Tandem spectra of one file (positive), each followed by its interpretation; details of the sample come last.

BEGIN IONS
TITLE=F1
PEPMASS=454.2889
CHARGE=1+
83.0568 2
95.0909 7
97.1081 3
98.9875 9
109.1060 6
124.0160 2
125.1343 2
155.0109 11 C3H8O5P+
173.0253 3
184.0643 2
221.2290 2
239.2366 5 C16H31O+
257.2533 2
282.2776 40 C18H36NO+
283.2779 8
313.2719 100 C19H37O3+
314.2740 20
315.2761 2
END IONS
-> Level 3: LPE 16:0 | C21H44NO7P | [M+H]+. The spectrum gives chain length, not branching or attachment site. tR 6.5 min.

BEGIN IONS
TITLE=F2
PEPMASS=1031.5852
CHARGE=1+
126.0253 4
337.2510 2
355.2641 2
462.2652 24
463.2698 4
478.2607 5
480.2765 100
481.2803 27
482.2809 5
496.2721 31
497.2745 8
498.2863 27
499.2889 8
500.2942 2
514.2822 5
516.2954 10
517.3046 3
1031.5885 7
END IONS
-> The ion is C52H91N2O14S2+. Class: Steroids and steroid derivatives. Estimated probability 1.00. tR 4.4 min.

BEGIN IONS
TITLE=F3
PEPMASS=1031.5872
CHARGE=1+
337.2444 5
462.2645 100
463.2694 31
464.2744 14
465.2719 3
480.2760 74
481.2816 24
482.2806 10
498.2844 79
499.2858 25
500.2944 11 C36H38NO+
516.2955 43
517.3059 10
518.3015 6
533.3218 11
538.2784 6
1015.5937 3
1031.5944 13 C52H91N2O14S2+ (precursor)
END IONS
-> The ion is C52H91N2O14S2+. Class: Steroids and steroid derivatives. Estimated probability 0.94. tR 5.1 min.

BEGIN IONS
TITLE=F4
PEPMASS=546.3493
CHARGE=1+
86.1022 4
95.0893 1
104.1112 41
105.1133 2
146.9836 32 C4H4O4P+
164.9940 2
184.0771 2 C12H10NO+
341.3021 23
342.3047 5
363.2887 1
443.2575 3
487.2767 100 C23H45NaO7P+ (loss of C3H9N)
488.2803 31
489.2850 4
546.3475 9 C26H54NNaO7P+ (precursor)
END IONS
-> LPC 18:0, C26H54NO7P, [M+Na]+ (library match). Belongs to lysophosphatidylcholine. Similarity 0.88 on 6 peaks. tR 7.2 min.

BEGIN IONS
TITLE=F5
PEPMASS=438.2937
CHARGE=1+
84.0866 25
94.0414 7
95.0596 7
98.9881 11
155.0098 14 C3H8O5P+
177.0909 6 C11H13O2+
179.1438 8 C12H19O+
185.0781 8
263.0970 5
266.2832 100 C18H36N+
267.2865 27
284.2944 19 C18H38NO+
334.0945 6
364.2473 11
END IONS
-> Likely formula C21H44NO6P ([M+H]+, ion C21H45NO6P+). Class: Glycerophospholipids. Estimated probability 0.92. tR 6.7 min.

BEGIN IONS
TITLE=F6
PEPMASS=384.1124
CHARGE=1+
117.9923 6
125.9949 5
135.0689 8
136.0652 30
137.0478 10
148.0686 8
162.0784 100 C7H8N5+
163.0917 5
188.0574 47 C8H6N5O+
192.0506 47
206.0686 11 C8H8N5O2+
207.0619 5
216.0533 11
234.0602 28 C8H12NO7+
252.0744 88
253.0720 9
254.0624 5
329.1987 5
END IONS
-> C14H17N5O8, seen as [M+H]+. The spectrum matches S-N6-succinyladenosine, O=C(O)CC(Nc1ncnc2c1ncn2C1OC(CO)C(O)C1O)C(=O)O (MSI level 2). Belongs to Purine nucleosides. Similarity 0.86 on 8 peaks. tR 2.4 min.

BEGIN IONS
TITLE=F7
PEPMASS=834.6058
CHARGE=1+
245.1507 1
337.2437 2
338.2571 1
355.2624 64 C24H35O2+
356.2652 17
357.2723 1
373.2721 100 C24H37O3+
374.2751 25
375.2775 4
391.2841 11 C24H39O4+
392.2818 4
426.3187 38
427.3222 11
428.3179 2
431.2743 5 C33H35+
799.5773 1
817.5907 4 C48H81O10+ (loss of NH3)
818.5787 2
END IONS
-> The ion is C48H84NO10+. Class: Steroids and steroid derivatives. Estimated probability 0.97. tR 5.4 min.

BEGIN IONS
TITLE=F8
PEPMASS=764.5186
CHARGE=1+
81.0797 9
90.9813 10
93.0761 13
105.0729 9
107.0898 13
119.0852 15 C9H11+
133.0908 11
135.0084 24
135.1196 8
145.1280 10
177.1166 13
184.0724 17 C5H15NO4P+
213.1065 9
226.9518 12
239.2265 8
623.4947 100
624.5054 34
625.5112 20
END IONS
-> The ion is C43H75NO8P+. Class: Glycerophospholipids. Estimated probability 0.93. tR 10.1 min.

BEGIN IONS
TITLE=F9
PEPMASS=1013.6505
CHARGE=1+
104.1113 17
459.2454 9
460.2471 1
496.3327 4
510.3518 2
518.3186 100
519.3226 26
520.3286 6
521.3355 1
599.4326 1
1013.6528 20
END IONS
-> The ion is C48H100N2NaO14P2+. Class: Glycerophospholipids. Estimated probability 0.99. tR 6.6 min.

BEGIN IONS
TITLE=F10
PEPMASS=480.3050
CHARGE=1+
79.0588 4
95.0900 6
98.9895 5
107.0907 6
109.1077 4
121.1041 8
123.1210 6
135.1176 7 C10H15+
136.1168 3
149.1360 4
155.0114 5 C3H8O5P+
173.0229 5
265.2475 6
308.2955 18 C20H38NO+
309.2956 6
339.2890 100 C21H39O3+
340.2924 20
341.2957 4
END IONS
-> Level 3: LPE 18:1 | C23H46NO7P | [M+H]+. tR 6.7 min.

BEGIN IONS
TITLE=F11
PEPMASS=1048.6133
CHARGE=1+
462.2648 18
463.2661 5
480.2755 100
481.2789 30
482.2804 9
498.2861 23
499.2898 7
516.2947 17
517.2979 3
520.2742 3
532.2936 3
533.3293 4
538.2803 28
539.2841 5
540.2874 3
1031.5851 13 C52H91N2O14S2+ (loss of NH3)
1032.5951 7 C51H90N3O14S2+ (loss of CH4)
1033.5859 3
END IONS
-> The ion is C52H94N3O14S2+. Another ion of the same compound would help confirm this. Estimated probability 0.98. tR 4.3 min.

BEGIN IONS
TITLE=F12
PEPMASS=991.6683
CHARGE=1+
104.1115 9
184.0741 7 C5H15NO4P+
478.3305 3
496.3366 100
497.3417 27
498.3465 4
510.3546 2
518.3207 4
599.4390 3
991.6722 19 C48H101N2O14P2+ (precursor)
END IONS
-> The ion is C48H101N2O14P2+. Class: Glycerophospholipids. Estimated probability 0.98. tR 6.6 min.

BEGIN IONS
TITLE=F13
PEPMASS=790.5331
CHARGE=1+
95.0911 11
109.1074 9
117.0720 8
135.1151 10
145.1241 6
164.0107 10 C4H7NO4P+
184.0758 8 C12H10NO+
199.0948 6
201.1672 7
226.9542 7
308.2951 7 C20H38NO+
339.2839 11
354.2736 6
606.5673 7
646.4963 6 C39H69NO4P+
649.5190 100 C43H69O4+
650.5240 33
651.5253 12
END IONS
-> The ion is C45H77NO8P+. Class: Glycerophospholipids. Estimated probability 0.98. tR 10.2 min.

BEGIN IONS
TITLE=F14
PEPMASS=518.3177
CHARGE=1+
86.1013 4
104.1110 49
105.1132 1
123.1198 1
125.0011 2
146.9843 36 C4H4O4P+
164.9963 2
184.0729 20
216.9795 1
313.2723 28 C19H37O3+
314.2760 7
415.2171 2
459.2452 100 C21H41NaO7P+ (loss of C3H9N)
460.2504 23
461.2498 2
518.3166 6 C24H50NNaO7P+ (precursor)
END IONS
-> [M+Na]+ of LPC 16:0, C24H50NO7P. Estimated probability 0.96. tR 6.6 min.

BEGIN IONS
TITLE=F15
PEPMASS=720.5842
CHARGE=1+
103.0760 5 C5H11O2+
119.0076 5
123.1261 7
132.0787 5
133.0952 7
184.0729 100 C5H15NO4P+
185.0797 9 C9H13O4+
211.1396 5
291.1961 5 C18H27O3+
311.1956 6
315.0945 6
365.1675 5
377.2716 17
379.2606 8
540.4758 7
664.3591 7
664.4460 11
665.4657 5
END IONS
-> ether phosphatidylcholine; PC O-32:0; C40H82NO7P; [M+H]+. tR 8.1 min.

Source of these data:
Organism or sample type: Mus musculus
Instrument: maXis 4G
Material: gallbladder
Treatment: taurocholic acid gavage
Extract: methanol-water (7:3)
Data set: Bile acids gavage experiment
Tags: bile acids, mice
Accession: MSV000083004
